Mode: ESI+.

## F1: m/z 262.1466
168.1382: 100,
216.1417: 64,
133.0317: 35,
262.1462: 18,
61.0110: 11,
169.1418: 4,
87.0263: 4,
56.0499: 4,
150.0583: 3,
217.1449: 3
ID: C12H24NO3S+; most likely C12H23NO3S as [M+H]+. No structure assigned. Class: Carboxylic acids and derivatives. Retention time: 182 s.
Candidates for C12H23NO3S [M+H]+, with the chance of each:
21% CCCCCC(=O)CNC(CCSC)C(=O)O (in silico)
79% not listed
Peak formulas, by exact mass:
56.0499: C3H6N+
61.0110: C2H5S+
87.0263: C4H7S+
133.0317: C5H9O2S+
168.1382: C10H18NO+ (C2H6O2S lost)
216.1417: C11H22NOS+ (CH2O2 lost)
262.1462: C12H24NO3S+ (precursor)

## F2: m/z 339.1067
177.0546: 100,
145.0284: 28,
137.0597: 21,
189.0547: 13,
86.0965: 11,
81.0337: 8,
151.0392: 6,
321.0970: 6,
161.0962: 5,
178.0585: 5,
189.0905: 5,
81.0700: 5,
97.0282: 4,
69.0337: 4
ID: Level 4: C16H19O8+. Retention time: 200 s.
Peak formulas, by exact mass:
81.0337: C5H5O+
81.0700: C6H9+
97.0282: C5H5O2+
137.0597: C8H9O2+
145.0284: C9H5O2+
151.0392: C8H7O3+
161.0962: C11H13O+
177.0546: C10H9O3+
189.0547: C11H9O3+
189.0905: C12H13O2+
321.0970: C16H17O7+ (H2O lost)

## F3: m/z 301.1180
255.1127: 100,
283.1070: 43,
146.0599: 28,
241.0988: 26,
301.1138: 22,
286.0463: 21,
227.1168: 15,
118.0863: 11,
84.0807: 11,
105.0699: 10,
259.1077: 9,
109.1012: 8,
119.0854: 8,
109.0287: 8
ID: The ion is C16H17N2O4+. Retention time: 219 s.
Peak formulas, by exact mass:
84.0807: C5H10N+
105.0699: C8H9+
109.0287: C6H5O2+
109.1012: C8H13+
119.0854: C9H11+
146.0599: C9H8NO+
255.1127: C15H15N2O2+ (CH2O2 lost)
259.1077: C14H15N2O3+ (C2H2O lost)
283.1070: C16H15N2O3+ (H2O lost)

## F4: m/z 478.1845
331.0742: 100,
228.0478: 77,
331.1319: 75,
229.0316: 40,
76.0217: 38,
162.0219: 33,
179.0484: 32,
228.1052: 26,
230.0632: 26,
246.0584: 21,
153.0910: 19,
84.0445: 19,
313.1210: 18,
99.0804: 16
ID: C19H32N3O9S+; most likely C19H31N3O9S as [M+H]+. No structure assigned. Class: Carboxylic acids and derivatives. Retention time: 186 s.
Candidates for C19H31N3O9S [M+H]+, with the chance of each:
6% CCCCCC(=O)CC(SCC(NC(=O)CCC(N)C(=O)O)C(=O)NCC(=O)O)C(=O)O (in silico)
4% CCCCCC(=O)C(CC(=O)O)SCC(NC(=O)CCC(N)C(=O)O)C(=O)NCC(=O)O (in silico)
90% not listed
Peak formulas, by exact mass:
76.0217: C2H6NS+
84.0445: C4H6NO+
99.0804: C6H11O+
153.0910: C9H13O2+
162.0219: C5H8NO3S+
228.0478: C13H10NOS+
228.1052: C11H18NO2S+
229.0316: C13H9O2S+
230.0632: C13H12NOS+
246.0584: C13H12NO2S+
313.1210: C14H21N2O4S+
331.0742: C16H15N2O4S+
331.1319: C14H23N2O5S+

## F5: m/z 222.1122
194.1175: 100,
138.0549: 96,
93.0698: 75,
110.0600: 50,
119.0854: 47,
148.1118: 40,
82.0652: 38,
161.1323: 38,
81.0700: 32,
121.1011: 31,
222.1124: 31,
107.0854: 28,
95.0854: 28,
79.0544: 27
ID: The ion is C12H16NO3+. Retention time: 215 s.
Peak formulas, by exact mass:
79.0544: C6H7+
81.0700: C6H9+
82.0652: C5H8N+
93.0698: C7H9+
95.0854: C7H11+
107.0854: C8H11+
110.0600: C6H8NO+
119.0854: C9H11+
121.1011: C9H13+
138.0549: C7H8NO2+ (C5H8O lost)
148.1118: C10H14N+ (C2H2O3 lost)
194.1175: C11H16NO2+ (CO lost)
222.1124: C12H16NO3+ (precursor)

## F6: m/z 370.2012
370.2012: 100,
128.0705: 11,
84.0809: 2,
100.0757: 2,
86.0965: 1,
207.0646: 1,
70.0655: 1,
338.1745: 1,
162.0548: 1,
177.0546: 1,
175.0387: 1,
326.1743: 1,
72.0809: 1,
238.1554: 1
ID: Best ion formula, uncertain: C22H28NO4+. Another ion of the same compound would help confirm this. Retention time: 175 s.
Peak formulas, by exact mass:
70.0655: C4H8N+
72.0809: C4H10N+
84.0809: C5H10N+
86.0965: C5H12N+
100.0757: C5H10NO+
128.0705: C6H10NO2+
162.0548: C9H8NO2+
175.0387: C10H7O3+
177.0546: C10H9O3+
207.0646: C11H11O4+
326.1743: C20H24NO3+ (C2H4O lost)
338.1745: C21H24NO3+ (CH4O lost)
370.2012: C22H28NO4+ (precursor)

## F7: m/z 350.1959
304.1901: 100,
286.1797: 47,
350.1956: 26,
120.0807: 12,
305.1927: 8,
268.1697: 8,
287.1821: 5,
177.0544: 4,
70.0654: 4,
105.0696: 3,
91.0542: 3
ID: C19H28NO5+; most likely C19H27NO5 as [M+H]+. No structure assigned. Class: Carboxylic acids and derivatives. Retention time: 201 s.
Peak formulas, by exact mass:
120.0807: C8H10N+
177.0544: C10H9O3+
268.1697: C18H22NO+ (CH6O4 lost)
286.1797: C18H24NO2+ (CH2O2 + H2O lost)
304.1901: C18H26NO3+ (CH2O2 lost)
350.1956: C19H28NO5+ (precursor)

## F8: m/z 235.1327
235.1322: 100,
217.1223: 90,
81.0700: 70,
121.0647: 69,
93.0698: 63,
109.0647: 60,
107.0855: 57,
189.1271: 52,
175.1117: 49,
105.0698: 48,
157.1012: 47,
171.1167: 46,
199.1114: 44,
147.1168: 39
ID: The ion is C14H19O3+. Retention time: 212 s.
Peak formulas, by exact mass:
81.0700: C6H9+
93.0698: C7H9+
105.0698: C8H9+
107.0855: C8H11+
109.0647: C7H9O+
121.0647: C8H9O+
147.1168: C11H15+ (C3H4O3 lost)
157.1012: C12H13+ (C2H6O3 lost)
171.1167: C13H15+ (CH2O2 + H2O lost)
175.1117: C12H15O+ (C2H4O2 lost)
189.1271: C13H17O+ (CH2O2 lost)
199.1114: C14H15O+ (2 H2O lost)
217.1223: C14H17O2+ (H2O lost)
235.1322: C14H19O3+ (precursor)

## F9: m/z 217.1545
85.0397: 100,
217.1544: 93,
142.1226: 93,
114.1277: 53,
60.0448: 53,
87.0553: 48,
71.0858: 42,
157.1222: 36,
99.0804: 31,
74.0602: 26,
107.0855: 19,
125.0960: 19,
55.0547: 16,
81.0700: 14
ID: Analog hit: prima-1 | O=C1C2CCN(CC2)C1(CO)CO | [M+NH4]+ | delta +14.0157 | +CH2. (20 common, 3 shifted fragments) Formula C10H17NO3, [M+NH4]+. Probably one more CH2 (methylated form or homolog); the site is not known. Treat the relationship as a lead only. Retention time: 180 s.
Peak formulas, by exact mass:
55.0547: C4H7+
60.0448: C2H6NO+
71.0858: C5H11+
74.0602: C3H8NO+
81.0700: C6H9+
85.0397: C3H5N2O+
87.0553: C3H7N2O+
99.0804: C6H11O+
107.0855: C8H11+
114.1277: C7H16N+
125.0960: C8H13O+ (C2H8N2O2 lost)
142.1226: C8H16NO+ (C2H5NO2 lost)
157.1222: C9H17O2+ (CH4N2O lost)
217.1544: C10H21N2O3+ (precursor)

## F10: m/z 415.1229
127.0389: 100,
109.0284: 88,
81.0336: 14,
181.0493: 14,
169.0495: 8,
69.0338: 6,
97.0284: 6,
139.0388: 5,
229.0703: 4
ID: Best ion formula, uncertain: C18H23O11+. Retention time: 217 s.
Peak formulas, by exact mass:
69.0338: C4H5O+
81.0336: C5H5O+
97.0284: C5H5O2+
109.0284: C6H5O2+
127.0389: C6H7O3+
139.0388: C7H7O3+
169.0495: C8H9O4+
181.0493: C9H9O4+

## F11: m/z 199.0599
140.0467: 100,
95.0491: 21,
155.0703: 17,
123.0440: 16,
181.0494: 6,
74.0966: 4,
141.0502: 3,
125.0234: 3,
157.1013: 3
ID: [M+H]+ of Syringic acid (C9H10O5); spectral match. COc1cc(C(=O)O)cc(OC)c1O Regioisomers cannot be ruled out by MS2. Retention time: 200 s.
Peak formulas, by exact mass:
95.0491: C6H7O+
123.0440: C7H7O2+ (C2H4O3 lost)
125.0234: C6H5O3+ (C3H6O2 lost)
140.0467: C7H8O3+•
155.0703: C8H11O3+ (CO2 lost)
181.0494: C9H9O4+ (H2O lost)

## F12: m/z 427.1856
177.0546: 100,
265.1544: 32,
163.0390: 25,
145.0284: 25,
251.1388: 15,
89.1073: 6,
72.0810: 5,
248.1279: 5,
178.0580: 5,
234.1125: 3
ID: C23H27N2O6+; most likely C23H26N2O6 as [M+H]+. No structure assigned. Class: Phenols. Retention time: 209 s.
Candidates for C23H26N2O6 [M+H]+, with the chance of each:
20% COc1cc(C=CC(=O)NCCCCNC(=O)C=Cc2ccc(O)c(O)c2)ccc1O (in silico)
80% not listed
Peak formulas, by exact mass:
72.0810: C4H10N+
89.1073: C4H13N2+
145.0284: C9H5O2+
163.0390: C9H7O3+
177.0546: C10H9O3+
248.1279: C14H18NO3+
251.1388: C13H19N2O3+
265.1544: C14H21N2O3+

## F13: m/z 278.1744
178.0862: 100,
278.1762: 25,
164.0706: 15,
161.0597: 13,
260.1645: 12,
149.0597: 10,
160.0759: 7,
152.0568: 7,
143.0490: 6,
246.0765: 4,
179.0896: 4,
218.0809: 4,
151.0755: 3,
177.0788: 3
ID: The ion is C16H24NO3+. Retention time: 189 s.
Peak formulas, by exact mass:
143.0490: C10H7O+
149.0597: C9H9O2+
160.0759: C10H10NO+
161.0597: C10H9O2+
164.0706: C9H10NO2+
178.0862: C10H12NO2+
260.1645: C16H22NO2+ (H2O lost)
278.1762: C16H24NO3+ (precursor)

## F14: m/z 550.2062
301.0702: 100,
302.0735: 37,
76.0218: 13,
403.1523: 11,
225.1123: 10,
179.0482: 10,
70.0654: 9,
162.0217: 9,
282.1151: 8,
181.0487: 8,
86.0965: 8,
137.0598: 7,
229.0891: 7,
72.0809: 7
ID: C22H36N3O11S+; most likely C22H35N3O11S as [M+H]+. No structure assigned. Class: Carboxylic acids and derivatives. Retention time: 178 s.
Peak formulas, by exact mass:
70.0654: C4H8N+
72.0809: C4H10N+
76.0218: C2H6NS+
86.0965: C5H12N+
137.0598: C8H9O2+
162.0217: C5H8NO3S+
181.0487: C9H9O4+
225.1123: C12H17O4+
229.0891: C11H17O3S+
403.1523: C17H27N2O7S+

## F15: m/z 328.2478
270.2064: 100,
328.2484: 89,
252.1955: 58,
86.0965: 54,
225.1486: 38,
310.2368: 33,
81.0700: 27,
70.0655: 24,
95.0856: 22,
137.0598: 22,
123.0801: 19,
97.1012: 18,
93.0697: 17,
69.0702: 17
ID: The ion is C18H34NO4+. Retention time: 206 s.
Peak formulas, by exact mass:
69.0702: C5H9+
70.0655: C4H8N+
81.0700: C6H9+
86.0965: C5H12N+
93.0697: C7H9+
95.0856: C7H11+
97.1012: C7H13+
123.0801: C8H11O+
137.0598: C8H9O2+
225.1486: C13H21O3+
252.1955: C15H26NO2+ (C3H8O2 lost)
270.2064: C15H28NO3+ (C3H6O lost)
310.2368: C18H32NO3+ (H2O lost)
328.2484: C18H34NO4+ (precursor)

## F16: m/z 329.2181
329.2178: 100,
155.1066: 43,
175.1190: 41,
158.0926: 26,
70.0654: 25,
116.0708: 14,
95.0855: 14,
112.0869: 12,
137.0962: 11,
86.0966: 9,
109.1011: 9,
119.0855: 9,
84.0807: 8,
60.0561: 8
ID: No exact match. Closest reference: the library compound, CCCC=CC(=O)NC(CCCNC(=N)N)C(=O)O ([M+H]+ 271.1765), shifted by +58.0419 (+C3H6O). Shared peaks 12, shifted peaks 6. That gives C15H28N4O4 ([M+H]+). The scaffold is a hypothesis. Retention time: 178 s.
Peak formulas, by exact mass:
70.0654: C4H8N+
84.0807: C5H10N+
86.0966: C5H12N+
112.0869: C5H10N3+
116.0708: C5H10NO2+
137.0962: C9H13O+
155.1066: C9H15O2+
158.0926: C6H12N3O2+
175.1190: C6H15N4O2+
329.2178: C15H29N4O4+ (precursor)

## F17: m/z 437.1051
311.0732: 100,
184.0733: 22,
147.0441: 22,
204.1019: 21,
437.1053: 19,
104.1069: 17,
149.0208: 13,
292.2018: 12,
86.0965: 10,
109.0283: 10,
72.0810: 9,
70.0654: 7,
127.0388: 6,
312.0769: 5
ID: C18H22NaO11+; most likely C18H22O11 as [M+Na]+. No structure assigned. Retention time: 196 s.
Peak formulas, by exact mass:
109.0283: C6H5O2+
127.0388: C6H7O3+
147.0441: C9H7O2+
149.0208: C6H6NaO3+
184.0733: C9H12O4+•
311.0732: C12H16NaO8+
437.1053: C18H22NaO11+ (precursor)

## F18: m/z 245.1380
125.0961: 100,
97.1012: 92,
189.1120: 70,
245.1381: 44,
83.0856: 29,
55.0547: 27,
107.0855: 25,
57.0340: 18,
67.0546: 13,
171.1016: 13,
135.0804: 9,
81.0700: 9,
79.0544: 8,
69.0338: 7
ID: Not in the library, but it fragments like Diethyl 2-methyl-3-oxosuccinate (CCOC(=O)C(=O)C(C)C(=O)OCC) offset by +42.0470 = +C3H6. (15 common, 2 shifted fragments) Likely C12H20O5, observed as [M+H]+. The formula is firmer than the structure. Retention time: 181 s.
Peak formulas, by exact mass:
55.0547: C4H7+
57.0340: C3H5O+
67.0546: C5H7+
69.0338: C4H5O+
79.0544: C6H7+
81.0700: C6H9+
83.0856: C6H11+
97.1012: C7H13+
107.0855: C8H11+
125.0961: C8H13O+
135.0804: C9H11O+
171.1016: C9H15O3+ (C3H6O2 lost)
189.1120: C9H17O4+ (C3H4O lost)
245.1381: C12H21O5+ (precursor)

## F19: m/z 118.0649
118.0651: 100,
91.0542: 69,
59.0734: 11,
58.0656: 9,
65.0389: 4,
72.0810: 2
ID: The ion is C8H8N+. Retention time: 179 s.
Peak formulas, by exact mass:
65.0389: C5H5+ (C3H3N lost)
91.0542: C7H7+ (HCN lost)
118.0651: C8H8N+ (precursor)

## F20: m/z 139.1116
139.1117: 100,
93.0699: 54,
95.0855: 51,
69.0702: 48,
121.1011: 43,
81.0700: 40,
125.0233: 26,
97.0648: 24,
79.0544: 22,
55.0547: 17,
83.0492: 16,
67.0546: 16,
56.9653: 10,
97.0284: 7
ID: The ion is C9H15O+. Retention time: 200 s.
Peak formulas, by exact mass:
55.0547: C4H7+ (C5H8O lost)
67.0546: C5H7+ (C4H8O lost)
69.0702: C5H9+ (C4H6O lost)
79.0544: C6H7+ (C3H8O lost)
81.0700: C6H9+ (C3H6O lost)
83.0492: C5H7O+ (C4H8 lost)
93.0699: C7H9+ (C2H6O lost)
95.0855: C7H11+ (C2H4O lost)
97.0648: C6H9O+ (C3H6 lost)
121.1011: C9H13+ (H2O lost)
139.1117: C9H15O+ (precursor)

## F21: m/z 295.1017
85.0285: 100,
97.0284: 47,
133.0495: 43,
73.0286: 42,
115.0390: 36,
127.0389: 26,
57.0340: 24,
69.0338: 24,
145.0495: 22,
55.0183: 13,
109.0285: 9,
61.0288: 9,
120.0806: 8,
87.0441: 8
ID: The ion is C11H19O9+. Retention time: 209 s.
Candidates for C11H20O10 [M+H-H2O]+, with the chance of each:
15% Vicianose, OC1COC(OCC2OC(O)C(O)C(O)C2O)C(O)C1O
3% O=CC(O)C(O)C(O)COC1OC(CO)C(O)C(O)C1O
82% not listed
Peak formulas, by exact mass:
55.0183: C3H3O+
57.0340: C3H5O+
61.0288: C2H5O2+
69.0338: C4H5O+
73.0286: C3H5O2+
85.0285: C4H5O2+
87.0441: C4H7O2+
97.0284: C5H5O2+
109.0285: C6H5O2+
115.0390: C5H7O3+
127.0389: C6H7O3+
133.0495: C5H9O4+
145.0495: C6H9O4+

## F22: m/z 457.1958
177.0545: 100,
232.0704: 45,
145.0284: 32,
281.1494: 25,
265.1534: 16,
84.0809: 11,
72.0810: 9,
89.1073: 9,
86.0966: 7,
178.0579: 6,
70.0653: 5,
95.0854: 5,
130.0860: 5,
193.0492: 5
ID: C24H29N2O7+; most likely C24H28N2O7 as [M+H]+. No structure assigned. Class: Cinnamic acids and derivatives. Retention time: 211 s.
Peak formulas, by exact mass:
70.0653: C4H8N+
72.0810: C4H10N+
84.0809: C5H10N+
86.0966: C5H12N+
89.1073: C4H13N2+
95.0854: C7H11+
130.0860: C6H12NO2+
145.0284: C9H5O2+
177.0545: C10H9O3+
193.0492: C10H9O4+
281.1494: C14H21N2O4+

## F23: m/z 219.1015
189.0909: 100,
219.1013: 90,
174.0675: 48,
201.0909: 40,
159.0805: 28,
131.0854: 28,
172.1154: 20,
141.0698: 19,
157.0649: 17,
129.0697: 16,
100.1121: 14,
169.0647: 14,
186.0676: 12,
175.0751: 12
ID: The ion is C13H15O3+. Retention time: 178 s.
Peak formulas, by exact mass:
129.0697: C10H9+ (C3H6O3 lost)
131.0854: C10H11+ (C3H4O3 lost)
141.0698: C11H9+ (C2H6O3 lost)
157.0649: C11H9O+ (C2H6O2 lost)
159.0805: C11H11O+ (C2H4O2 lost)
169.0647: C12H9O+ (CH6O2 lost)
174.0675: C11H10O2+•
175.0751: C11H11O2+ (C2H4O lost)
186.0676: C12H10O2+•
189.0909: C12H13O2+ (CH2O lost)
201.0909: C13H13O2+ (H2O lost)
219.1013: C13H15O3+ (precursor)

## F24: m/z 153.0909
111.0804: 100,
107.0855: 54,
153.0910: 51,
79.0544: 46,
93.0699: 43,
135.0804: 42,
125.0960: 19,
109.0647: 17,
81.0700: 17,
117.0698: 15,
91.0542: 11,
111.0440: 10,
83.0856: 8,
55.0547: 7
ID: The ion is C9H13O2+. Retention time: 195 s.
Peak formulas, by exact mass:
55.0547: C4H7+ (C5H6O2 lost)
79.0544: C6H7+ (C3H6O2 lost)
81.0700: C6H9+ (C3H4O2 lost)
83.0856: C6H11+ (C3H2O2 lost)
91.0542: C7H7+ (C2H6O2 lost)
93.0699: C7H9+ (C2H4O2 lost)
107.0855: C8H11+ (CH2O2 lost)
109.0647: C7H9O+ (C2H4O lost)
111.0440: C6H7O2+ (C3H6 lost)
111.0804: C7H11O+ (C2H2O lost)
117.0698: C9H9+ (2 H2O lost)
125.0960: C8H13O+ (CO lost)
135.0804: C9H11O+ (H2O lost)
153.0910: C9H13O2+ (precursor)

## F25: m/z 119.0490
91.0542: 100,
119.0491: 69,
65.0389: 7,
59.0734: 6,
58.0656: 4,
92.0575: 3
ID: The ion is C8H7O+. Retention time: 181 s.
Peak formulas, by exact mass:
65.0389: C5H5+ (C3H2O lost)
91.0542: C7H7+ (CO lost)
119.0491: C8H7O+ (precursor)

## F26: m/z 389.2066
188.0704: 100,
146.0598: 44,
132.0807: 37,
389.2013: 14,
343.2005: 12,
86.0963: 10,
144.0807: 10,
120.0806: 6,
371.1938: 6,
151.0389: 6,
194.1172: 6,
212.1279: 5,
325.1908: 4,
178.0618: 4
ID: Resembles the [M+H]+ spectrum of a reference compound (CCC(C)C(NC(Cc1c[nH]c2ccccc12)C(=O)O)C(=O)O, m/z 319.1652); the precursor differs by +C4H6O. 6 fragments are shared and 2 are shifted. Formula C21H28N2O5, [M+H]+. The formula is firmer than the structure. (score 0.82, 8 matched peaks). Retention time: 212 s.
Peak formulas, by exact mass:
86.0963: C5H12N+
132.0807: C9H10N+
144.0807: C10H10N+
146.0598: C9H8NO+
188.0704: C11H10NO2+
212.1279: C11H18NO3+
343.2005: C20H27N2O3+ (CH2O2 lost)

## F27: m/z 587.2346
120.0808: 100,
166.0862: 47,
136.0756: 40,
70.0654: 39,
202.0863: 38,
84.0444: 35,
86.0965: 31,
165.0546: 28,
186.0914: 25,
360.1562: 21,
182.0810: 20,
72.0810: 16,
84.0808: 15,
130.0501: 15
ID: C28H35N4O10+; most likely C28H34N4O10 as [M+H]+. No structure assigned. Retention time: 177 s.
Peak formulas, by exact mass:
70.0654: C4H8N+
72.0810: C4H10N+
84.0444: C4H6NO+
84.0808: C5H10N+
86.0965: C5H12N+
120.0808: C8H10N+
130.0501: C5H8NO3+
136.0756: C8H10NO+
165.0546: C9H9O3+
166.0862: C9H12NO2+
182.0810: C9H12NO3+
186.0914: C12H12NO+
202.0863: C12H12NO2+
360.1562: C18H22N3O5+

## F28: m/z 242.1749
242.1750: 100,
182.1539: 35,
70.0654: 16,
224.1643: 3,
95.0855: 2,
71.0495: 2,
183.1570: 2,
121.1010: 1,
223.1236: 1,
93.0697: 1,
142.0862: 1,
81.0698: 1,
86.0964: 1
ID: The ion is C13H24NO3+. Retention time: 203 s.
Peak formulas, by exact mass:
70.0654: C4H8N+
71.0495: C4H7O+
95.0855: C7H11+
121.1010: C9H13+
182.1539: C11H20NO+ (C2H4O2 lost)
224.1643: C13H22NO2+ (H2O lost)
242.1750: C13H24NO3+ (precursor)

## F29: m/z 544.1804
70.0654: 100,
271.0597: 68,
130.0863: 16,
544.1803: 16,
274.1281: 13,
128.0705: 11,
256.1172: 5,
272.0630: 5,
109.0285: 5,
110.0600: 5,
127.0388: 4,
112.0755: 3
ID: The ion is C27H30NO11+. Retention time: 185 s.
Peak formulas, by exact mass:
70.0654: C4H8N+
109.0285: C6H5O2+
110.0600: C6H8NO+
128.0705: C6H10NO2+
130.0863: C6H12NO2+
256.1172: C12H18NO5+
271.0597: C15H11O5+
274.1281: C12H20NO6+
544.1803: C27H30NO11+ (precursor)

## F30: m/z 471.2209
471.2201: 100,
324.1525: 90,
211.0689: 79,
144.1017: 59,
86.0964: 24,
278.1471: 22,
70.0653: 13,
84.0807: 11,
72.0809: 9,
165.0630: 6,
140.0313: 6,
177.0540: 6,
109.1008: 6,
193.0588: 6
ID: C22H32N4NaO6+; most likely C22H32N4O6 as [M+Na]+. No structure assigned. Retention time: 214 s.
Peak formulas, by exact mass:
70.0653: C4H8N+
72.0809: C4H10N+
84.0807: C5H10N+
86.0964: C5H12N+
109.1008: C8H13+
140.0313: C4H7NNaO3+
144.1017: C7H14NO2+
165.0630: C6H10N2NaO2+
177.0540: C10H9O3+
193.0588: C7H10N2NaO3+
211.0689: C7H12N2NaO4+
278.1471: C12H21N3NaO3+
324.1525: C13H23N3NaO5+
471.2201: C22H32N4NaO6+ (precursor)

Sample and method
Source given for the study: C57BL/6N
Acquired on: Q Exactive
Study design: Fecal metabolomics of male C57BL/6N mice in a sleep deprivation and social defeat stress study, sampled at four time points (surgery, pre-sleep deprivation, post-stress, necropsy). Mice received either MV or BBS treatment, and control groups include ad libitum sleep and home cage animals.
Run details: latitude and longitude as deposited: 42.06 N, 87.67 W; material: control food; extract: methanol-water (1:1); method: C18 reverse phase, positive mode, Q Exactive; time: surgery
Title: ONR Primary - Stool
Repository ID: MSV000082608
